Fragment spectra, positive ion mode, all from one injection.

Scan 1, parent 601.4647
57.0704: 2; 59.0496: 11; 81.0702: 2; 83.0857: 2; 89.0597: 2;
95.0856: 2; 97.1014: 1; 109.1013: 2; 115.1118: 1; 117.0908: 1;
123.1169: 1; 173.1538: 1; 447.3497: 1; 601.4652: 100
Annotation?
Likely formula C32H66O8 ([M+Na]+, ion C32H66NaO8+). Another ion of the same compound would help confirm this. Confidence 0.91. tR 535 s.
Peak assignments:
  m/z 57.0704 C4H9+
  m/z 59.0496 C3H7O+
  m/z 81.0702 C6H9+
  m/z 83.0857 C6H11+
  m/z 95.0856 C7H11+
  m/z 97.1014 C7H13+
  m/z 109.1013 C8H13+
  m/z 115.1118 C7H15O+
  m/z 117.0908 C6H13O2+
  m/z 123.1169 C9H15+
  m/z 173.1538 C10H21O2+
  m/z 601.4652 precursor

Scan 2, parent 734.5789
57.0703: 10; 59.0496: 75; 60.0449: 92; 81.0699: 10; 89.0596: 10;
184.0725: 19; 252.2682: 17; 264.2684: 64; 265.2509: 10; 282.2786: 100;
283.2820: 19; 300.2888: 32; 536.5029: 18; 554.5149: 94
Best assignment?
Likely formula C40H79NO10 ([M+H]+, ion C40H80NO10+). Confidence 0.97. tR 536 s.
Peak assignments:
  m/z 57.0703 C4H9+
  m/z 59.0496 C3H7O+
  m/z 60.0449 C2H6NO+
  m/z 81.0699 C6H9+
  m/z 184.0725 C9H12O4+•
  m/z 252.2682 C17H34N+
  m/z 264.2684 C18H34N+
  m/z 282.2786 C18H36NO+
  m/z 300.2888 C18H38NO2+
  m/z 536.5029 C34H66NO3+
  m/z 554.5149 C34H68NO4+

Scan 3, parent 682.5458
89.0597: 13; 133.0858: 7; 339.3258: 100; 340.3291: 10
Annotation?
Likely formula C36H72O10 ([M+NH4]+, ion C36H76NO10+). Confidence 0.96. tR 544 s.
Candidates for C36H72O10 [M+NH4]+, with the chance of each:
  CCCCCCCCCCCCCCCCCCCC(=O)OCCOCCOCCOCCOCCOCCOCCOCCO (in silico), p=0.20
  CCCCCCCCC=CCCCCCCCCOCCOCCOCCOCCOCCOCCOCCOCCOCCO, p=0.04
  something else, p=0.76
Peak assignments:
  m/z 339.3258 C22H43O2+

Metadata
Sample origin: Homo sapiens
Acquired on: Q Exactive
Study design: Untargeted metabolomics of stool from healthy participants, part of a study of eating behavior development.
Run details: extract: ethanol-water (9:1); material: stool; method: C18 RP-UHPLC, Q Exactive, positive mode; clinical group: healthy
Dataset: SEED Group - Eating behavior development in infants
